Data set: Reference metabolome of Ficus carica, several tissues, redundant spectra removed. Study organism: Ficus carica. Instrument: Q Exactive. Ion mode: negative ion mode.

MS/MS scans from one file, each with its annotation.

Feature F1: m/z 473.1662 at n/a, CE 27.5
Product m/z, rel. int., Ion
473.166, 1000, C21H29O12- (precursor)
429.176, 992, C20H29O10- (CO2 lost)
267.072, 325, C9H15O9-
249.061, 909, C9H13O8-
179.108, 576, C11H15O2-
113.024, 541, C5H5O3-
85.029, 478, C4H5O2-
75.009, 378, C2H3O3-
71.014, 439, C3H3O2-
59.014, 475, C2H3O2-
Result: C21H29O12-; most likely C21H30O12 as [M-H]-. No structure assigned. (p = 1.00)

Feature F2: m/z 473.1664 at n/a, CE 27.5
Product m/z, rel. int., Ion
473.166, 1000, C21H29O12- (precursor)
429.176, 397, C20H29O10- (CO2 lost)
267.072, 209, C9H15O9-
249.061, 589, C9H13O8-
179.108, 775, C11H15O2-
113.024, 559, C5H5O3-
85.029, 389, C4H5O2-
75.009, 396, C2H3O3-
71.014, 403, C3H3O2-
59.014, 526, C2H3O2-
Result: C21H29O12-; most likely C21H30O12 as [M-H]-. No structure assigned. (p = 0.99)

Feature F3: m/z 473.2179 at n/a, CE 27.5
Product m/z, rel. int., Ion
415.118, 22, 
189.046, 11, 
135.045, 10, 
61.988, 19, 
59.014, 1000, C2H3O2-
Result: Composition C26H33O8-; not identified further. (p = 0.91).
Structure candidates for C24H30O6 [M+CH3COO]-, most likely first: 14% CC(=O)OCC(=O)C1(O)C(C)CC2C3CCC4=CC(=O)C=CC4(C)C3C(=O)CC21C; 86% none of these

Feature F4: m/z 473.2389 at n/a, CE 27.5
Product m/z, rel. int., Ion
429.177, 24, 
249.060, 40, 
179.108, 56, C11H15O2-
113.024, 36, 
101.024, 16, 
99.009, 18, 
85.029, 29, 
75.009, 20, 
71.014, 32, 
59.014, 1000, C2H3O2-
Result: Best ion formula, uncertain: C23H37O10-. (p = 0.51)

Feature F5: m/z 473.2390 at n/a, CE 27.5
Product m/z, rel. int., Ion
429.176, 338, C20H29O10- (C3H8 lost)
297.134, 141, C15H21O6-
249.061, 458, C9H13O8-
179.108, 377, C11H15O2-
113.024, 319, C5H5O3-
99.009, 141, C4H3O3-
85.030, 273, C4H5O2-
75.009, 262, C2H3O3-
71.014, 254, C3H3O2-
59.014, 1000, C2H3O2-
Result: Ion C23H37O10-; neutral C23H38O10, RDBE 5; structure open.

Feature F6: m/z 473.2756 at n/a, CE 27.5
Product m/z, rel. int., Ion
473.275, 1000, C24H41O9- (precursor)
311.224, 83, C18H31O4-
293.212, 100, 
223.170, 71, C14H23O2-
121.030, 121, C7H5O2-
113.024, 90, C5H5O3-
101.024, 117, C4H5O3-
89.024, 145, C3H5O3-
71.014, 193, C3H3O2-
59.014, 514, C2H3O2-
Result: C24H41O9-; most likely C24H42O9 as [M-H]-. No structure assigned. Likely class: Fatty Acyls. (p = 0.97)

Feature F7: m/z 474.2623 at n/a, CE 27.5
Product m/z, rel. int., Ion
474.262, 453, C23H41NO7P- (precursor)
278.220, 90, 
277.217, 1000, C18H29O2-
214.048, 32, 
196.038, 122, C5H11NO5P-
171.006, 69, C3H8O6P-
152.996, 78, C3H6O5P-
140.012, 57, C2H7NO4P-
96.970, 29, 
78.959, 569, O3P-
Result: Fragments are those of a lysophosphatidylethanolamine. Mass fits LPE 18:3, C23H42NO7P, as [M-H]-.

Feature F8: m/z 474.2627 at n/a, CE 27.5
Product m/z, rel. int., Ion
474.263, 599, C23H41NO7P- (precursor)
278.221, 52, 
277.217, 491, C18H29O2-
171.007, 182, C3H8O6P-
152.996, 155, C3H6O5P-
140.012, 19, 
96.970, 84, H2O4P-
78.959, 1000, O3P-
71.014, 17, 
59.014, 28, 
Result: Fragments are those of a lysophosphatidylethanolamine. Mass fits LPE 18:3, C23H42NO7P, as [M-H]-.

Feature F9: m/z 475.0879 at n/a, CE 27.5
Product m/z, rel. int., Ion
359.077, 332, C18H15O8-
271.097, 386, C16H15O4-
242.058, 170, C14H10O4-•
179.035, 921, C9H7O4-
149.061, 269, C9H9O2-
135.045, 1000, C8H7O2-
133.014, 179, C4H5O5-
115.004, 230, C4H3O4-
109.029, 195, C6H5O2-
71.014, 126, C3H3O2-
Result: C22H19O12-; most likely C22H20O12 as [M-H]-. No structure assigned. (p = 0.95)

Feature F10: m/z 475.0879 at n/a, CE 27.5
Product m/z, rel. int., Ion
359.077, 234, C18H15O8-
315.087, 347, C17H15O6-
271.097, 157, C16H15O4-
179.035, 656, C9H7O4-
149.061, 179, C9H9O2-
135.045, 1000, C8H7O2-
133.014, 623, C4H5O5-
115.004, 377, C4H3O4-
109.030, 64, C6H5O2-
71.014, 132, C3H3O2-
Result: C22H19O12-; most likely C22H20O12 as [M-H]-. No structure assigned. (p = 1.00)

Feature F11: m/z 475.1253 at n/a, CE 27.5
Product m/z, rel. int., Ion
271.061, 1000, C15H11O5-
249.061, 103, C9H13O8-
181.123, 238, C11H17O2-
151.004, 402, 
119.050, 381, C8H7O-
113.025, 96, C5H5O3-
107.014, 123, 
75.009, 94, C2H3O3-
71.014, 115, C3H3O2-
59.014, 231, C2H3O2-
Result: C23H23O11-; most likely C23H24O11 as [M-H]-. No structure assigned. Likely class: Flavonoids. (p = 0.96)

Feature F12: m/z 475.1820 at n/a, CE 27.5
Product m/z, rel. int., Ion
227.129, 632, C12H19O4-
195.139, 158, C12H19O2-
183.139, 430, C11H19O2-
165.128, 194, C11H17O-
135.045, 94, C8H7O2-
113.024, 71, C5H5O3-
101.024, 141, C4H5O3-
73.029, 101, C3H5O2-
71.014, 152, C3H3O2-
59.014, 1000, C2H3O2-
Result: Composition C21H31O12-; not identified further. (p = 0.98)

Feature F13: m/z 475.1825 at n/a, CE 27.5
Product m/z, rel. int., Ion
475.181, 1000, C21H31O12- (precursor)
413.181, 75, 
225.113, 76, C12H17O4-
181.123, 341, C11H17O2-
113.025, 135, C5H5O3-
99.009, 93, C4H3O3-
85.029, 152, C4H5O2-
75.009, 130, C2H3O3-
71.014, 153, C3H3O2-
59.014, 746, C2H3O2-
Result: Composition C21H31O12-; not identified further. (p = 1.00)

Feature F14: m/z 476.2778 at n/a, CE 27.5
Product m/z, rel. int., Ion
476.278, 379, C23H43NO7P- (precursor)
280.236, 86, 
279.233, 1000, C18H31O2-
214.049, 28, 
196.038, 119, C5H11NO5P-
171.006, 52, C3H8O6P-
152.996, 53, C3H6O5P-
140.012, 60, C2H7NO4P-
96.970, 20, 
78.959, 459, O3P-
Result: [M-H]- of LPE 18:2, C23H44NO7P (rule-based lipid annotation).

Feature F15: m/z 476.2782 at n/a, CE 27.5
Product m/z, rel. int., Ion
476.278, 200, C23H43NO7P- (precursor)
280.236, 90, 
279.233, 1000, C18H31O2-
214.049, 29, 
196.038, 14, 
171.006, 44, C3H8O6P-
152.996, 45, C3H6O5P-
140.012, 22, 
96.970, 21, 
78.959, 289, O3P-
Result: LPE 18:2, C23H44NO7P, [M-H]-; lysophosphatidylethanolamine by its class-specific fragments.

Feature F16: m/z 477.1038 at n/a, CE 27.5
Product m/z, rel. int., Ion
362.095, 84, 
361.093, 1000, C18H17O8-
273.113, 113, C16H17O4-
179.035, 237, C9H7O4-
137.061, 53, C8H9O2-
135.045, 720, C8H7O2-
123.045, 112, C7H7O2-
115.004, 60, C4H3O4-
109.029, 180, C6H5O2-
71.014, 64, C3H3O2-
Result: Best ion formula, uncertain: C22H21O12-. (p = 0.82)

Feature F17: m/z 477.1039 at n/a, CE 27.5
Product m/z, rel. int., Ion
477.104, 881, C22H21O12- (precursor)
314.043, 180, C16H10O7-•
300.025, 113, 
299.020, 1000, 
271.025, 505, 
243.030, 40, C13H7O5-
101.024, 40, C4H5O3-
75.009, 48, C2H3O3-
71.014, 56, C3H3O2-
59.014, 235, C2H3O2-
Result: [M-H]- of C22H22O12: Isorhamnetin-3-O-glucoside, COc1cc(-c2oc3cc(O)cc(O)c3c(=O)c2OC2OC(CO)C(O)C(O)C2O)ccc1O, or an isomer much like it. Likely class: Flavonoids. (p = 0.91).
Structure candidates for C22H22O12 [M-H]-, most likely first: 21% Tamarixin, COc1ccc(-c2oc3cc(O)cc(O)c3c(=O)c2OC2OC(CO)C(O)C(O)C2O)cc1O; 9% Isorhamnetin-3-O-glucoside, COc1cc(-c2oc3cc(O)cc(O)c3c(=O)c2OC2OC(CO)C(O)C(O)C2O)ccc1O; 70% none of these

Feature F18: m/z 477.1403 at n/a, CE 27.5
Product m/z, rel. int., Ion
417.249, 37, 
357.083, 155, C15H17O10-
339.072, 280, C15H15O9-
153.019, 1000, C7H5O4-
135.009, 339, 
109.029, 637, C6H5O2-
91.019, 118, 
75.009, 44, C2H3O3-
65.040, 50, C5H5-
59.014, 190, C2H3O2-
Result: C23H25O11-; most likely C23H26O11 as [M-H]-. No structure assigned. (p = 0.98)

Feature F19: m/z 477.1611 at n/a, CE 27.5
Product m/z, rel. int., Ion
135.045, 46, C8H7O2-
125.024, 268, C6H5O3-
101.024, 198, C4H5O3-
99.045, 735, C5H7O2-
89.024, 62, C3H5O3-
85.029, 62, C4H5O2-
73.029, 85, C3H5O2-
71.014, 111, C3H3O2-
59.014, 878, C2H3O2-
57.034, 1000, C3H5O-
Result: Composition C20H29O13-; not identified further. (p = 0.99)

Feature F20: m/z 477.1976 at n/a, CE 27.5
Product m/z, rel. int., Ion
241.144, 764, C13H21O4-
213.149, 231, C12H21O3-
179.035, 225, C9H7O4-
135.045, 366, C8H7O2-
133.014, 212, C4H5O5-
115.004, 172, C4H3O4-
89.024, 280, C3H5O3-
88.988, 470, C2HO4-
71.014, 316, C3H3O2-
59.014, 1000, C2H3O2-
Result: Composition C21H33O12-; not identified further. (p = 0.98)

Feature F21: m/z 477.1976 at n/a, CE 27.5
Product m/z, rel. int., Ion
241.144, 764, C13H21O4-
213.149, 231, C12H21O3-
179.035, 225, C9H7O4-
135.045, 366, C8H7O2-
133.014, 212, C4H5O5-
115.004, 172, C4H3O4-
89.024, 280, C3H5O3-
88.988, 470, C2HO4-
71.014, 316, C3H3O2-
59.014, 1000, C2H3O2-
Result: Composition C21H33O12-; not identified further. (p = 0.98)

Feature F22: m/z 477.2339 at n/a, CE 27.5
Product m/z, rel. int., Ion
477.234, 1000, C22H37O11- (precursor)
459.223, 56, 
417.257, 65, 
113.024, 98, C5H5O3-
101.024, 180, C4H5O3-
85.029, 696, C4H5O2-
83.014, 51, C4H3O2-
73.029, 100, C3H5O2-
71.014, 225, C3H3O2-
59.014, 944, C2H3O2-
Result: C22H37O11-; most likely C22H38O11 as [M-H]-. No structure assigned. Likely class: Prenol lipids. (p = 0.91)

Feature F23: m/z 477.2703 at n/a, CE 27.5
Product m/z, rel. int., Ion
417.250, 282, C21H37O8- (C2H4O2 lost)
299.020, 219, 
271.025, 127, 
113.025, 119, C5H5O3-
101.025, 114, C4H5O3-
89.025, 89, C3H5O3-
85.030, 87, C4H5O2-
75.009, 123, C2H3O3-
71.014, 160, C3H3O2-
59.014, 1000, C2H3O2-
Result: Composition C23H41O10-; not identified further. Likely class: Prenol lipids. (p = 0.99)

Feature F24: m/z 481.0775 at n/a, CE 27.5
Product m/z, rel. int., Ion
322.080, 85, 
321.076, 1000, C19H13O5-
306.053, 85, 
303.066, 95, 
206.022, 62, 
174.032, 105, C10H6O3-•
161.024, 409, C9H5O3-
147.045, 226, C9H7O2-
115.004, 56, C4H3O4-
71.014, 57, C3H3O2-
Result: C24H17O11-; most likely C24H18O11 as [M-H]-. No structure assigned. (p = 0.99)

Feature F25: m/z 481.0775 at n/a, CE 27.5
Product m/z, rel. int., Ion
322.080, 83, 
321.077, 1000, C19H13O5-
306.053, 117, C18H10O5-•
303.066, 96, C19H11O4-
206.022, 70, 
174.032, 133, C10H6O3-•
161.024, 423, C9H5O3-
147.045, 236, C9H7O2-
115.004, 77, C4H3O4-
71.014, 67, C3H3O2-
Result: C24H17O11-; most likely C24H18O11 as [M-H]-. No structure assigned. (p = 0.99)

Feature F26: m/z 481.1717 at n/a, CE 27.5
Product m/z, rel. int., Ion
259.098, 507, C15H15O4-
227.072, 397, C14H11O3-
212.047, 39, 
211.040, 116, C13H7O3-
199.076, 183, C13H11O2-
113.025, 88, C5H5O3-
101.025, 35, 
85.029, 50, C4H5O2-
71.014, 105, C3H3O2-
59.014, 1000, C2H3O2-
Result: C23H29O11-; most likely C23H30O11 as [M-H]-. No structure assigned. (p = 0.93)

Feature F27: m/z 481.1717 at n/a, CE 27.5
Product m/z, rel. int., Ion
481.171, 427, C23H29O11- (precursor)
161.025, 176, C9H5O3-
137.024, 476, C7H5O3-
113.025, 128, C5H5O3-
101.024, 408, C4H5O3-
89.024, 170, C3H5O3-
83.014, 126, C4H3O2-
73.029, 395, C3H5O2-
71.014, 424, C3H3O2-
59.014, 1000, C2H3O2-
Result: C23H29O11-; most likely C23H30O11 as [M-H]-. No structure assigned. (p = 0.85)

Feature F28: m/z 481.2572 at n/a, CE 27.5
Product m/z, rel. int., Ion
481.257, 1000, C22H42O9P- (precursor)
254.221, 40, 
253.217, 559, C16H29O2-
246.047, 20, 
245.043, 759, C6H14O8P-
227.032, 94, C6H12O7P-
171.006, 148, C3H8O6P-
152.996, 998, C3H6O5P-
96.970, 46, H2O4P-
78.959, 654, O3P-
Result: Lipid: LPG 16:1 (C22H43O9P, [M-H]-).

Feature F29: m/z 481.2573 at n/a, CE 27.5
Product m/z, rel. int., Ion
481.257, 672, C22H42O9P- (precursor)
254.221, 39, 
253.217, 640, C16H29O2-
246.047, 26, 
245.043, 1000, C6H14O8P-
227.033, 57, C6H12O7P-
171.006, 167, C3H8O6P-
152.996, 822, C3H6O5P-
96.970, 45, H2O4P-
78.959, 559, O3P-
Result: [M-H]- of LPG 16:1, C22H43O9P (rule-based lipid annotation).

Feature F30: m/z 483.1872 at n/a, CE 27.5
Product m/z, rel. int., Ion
483.187, 548, C23H31O11- (precursor)
372.142, 271, C17H24O9-•
139.077, 140, C8H11O2-
113.024, 151, C5H5O3-
101.024, 396, C4H5O3-
89.024, 145, C3H5O3-
83.014, 143, C4H3O2-
73.029, 524, C3H5O2-
71.014, 388, C3H3O2-
59.014, 1000, C2H3O2-
Result: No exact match. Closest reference: a known compound, CC(C=CC1(O)C(C)=CC(=O)CC1(C)COC1OC(CO)C(O)C(O)C1O)=CC(=O)O ([M-H]- 441.1766), shifted by +42.0106 (+C2H2O). So [M-H]- of C23H32O11. The link is tentative.

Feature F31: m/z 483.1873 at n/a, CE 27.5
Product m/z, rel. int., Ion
483.186, 182, C23H31O11- (precursor)
343.139, 68, 
283.118, 123, C14H19O6-
199.097, 229, C10H15O4-
155.108, 205, C9H15O2-
139.040, 1000, C7H7O3-
121.030, 106, C7H5O2-
93.035, 82, C6H5O-
87.045, 55, C4H7O2-
59.014, 61, C2H3O2-
Result: C23H31O11-; most likely C23H32O11 as [M-H]-. No structure assigned. (p = 0.99)

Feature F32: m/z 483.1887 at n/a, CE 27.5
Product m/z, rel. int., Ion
465.177, 253, C23H29O10- (H2O lost)
343.140, 228, C16H23O8-
283.119, 220, C14H19O6-
241.108, 130, C12H17O5-
199.098, 410, C10H15O4-
155.108, 425, C9H15O2-
139.040, 673, C7H7O3-
121.030, 1000, C7H5O2-
93.035, 221, C6H5O-
59.014, 211, C2H3O2-
Result: C23H31O11-; most likely C23H32O11 as [M-H]-. No structure assigned. (p = 0.98)

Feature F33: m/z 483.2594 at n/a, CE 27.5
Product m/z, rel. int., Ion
367.155, 26, 
193.015, 12, 
150.885, 10, 
134.161, 10, 
117.035, 13, 
101.024, 14, 
71.014, 17, 
61.988, 27, 
60.017, 10, 
59.014, 1000, C2H3O2-
Result: C25H39O9-; most likely C25H40O9 as [M-H]-. No structure assigned. (p = 0.91)

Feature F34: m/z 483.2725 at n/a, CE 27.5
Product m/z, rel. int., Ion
483.273, 521, C22H44O9P- (precursor)
256.236, 61, 
255.233, 1000, C16H31O2-
245.042, 10, 
227.033, 49, C6H12O7P-
171.007, 17, 
152.996, 287, C3H6O5P-
96.969, 14, 
78.959, 178, O3P-
70.003, 21, 
Result: Fragments are those of a lysophosphatidylglycerol. Mass fits LPG 16:0, C22H45O9P, as [M-H]-.

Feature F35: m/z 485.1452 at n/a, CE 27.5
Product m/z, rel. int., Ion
485.146, 608, C25H25O10- (precursor)
367.118, 534, C21H19O6-
365.103, 1000, C21H17O6-
339.123, 421, C20H19O5-
207.030, 722, C10H7O5-
193.014, 757, C9H5O5-
179.035, 493, C9H7O4-
167.035, 877, C8H7O4-
123.045, 415, C7H7O2-
59.014, 615, C2H3O2-
Result: Composition C25H25O10-; not identified further. (p = 0.95)

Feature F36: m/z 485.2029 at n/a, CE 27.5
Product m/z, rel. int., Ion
485.199, 75, C23H33O11- (precursor)
443.189, 105, 
161.045, 52, C6H9O5-
149.097, 1000, C10H13O-
113.025, 91, C5H5O3-
101.024, 108, C4H5O3-
85.030, 67, C4H5O2-
73.029, 96, C3H5O2-
71.014, 170, C3H3O2-
59.014, 343, C2H3O2-
Result: C23H33O11-; most likely C23H34O11 as [M-H]-. No structure assigned. Likely class: Prenol lipids. (p = 0.91)

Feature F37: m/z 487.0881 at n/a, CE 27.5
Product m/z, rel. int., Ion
371.077, 97, C19H15O8-
297.040, 1000, C16H9O6-
253.050, 780, C15H9O4-
252.042, 217, C15H8O4-•
205.123, 125, 
133.014, 651, C4H5O5-
115.004, 357, C4H3O4-
99.045, 754, C5H7O2-
71.014, 206, C3H3O2-
59.014, 289, C2H3O2-
Result: C23H19O12-; most likely C23H20O12 as [M-H]-. No structure assigned. (p = 0.92)

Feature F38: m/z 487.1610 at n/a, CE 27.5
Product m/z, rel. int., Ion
487.161, 508, C25H27O10- (precursor)
399.144, 349, 
369.134, 357, C21H21O6-
367.118, 1000, C21H19O6-
341.139, 358, C20H21O5-
207.029, 625, C10H7O5-
193.014, 648, C9H5O5-
179.035, 445, C9H7O4-
167.035, 732, C8H7O4-
59.014, 719, C2H3O2-
Result: Composition C25H27O10-; not identified further. (p = 0.99)
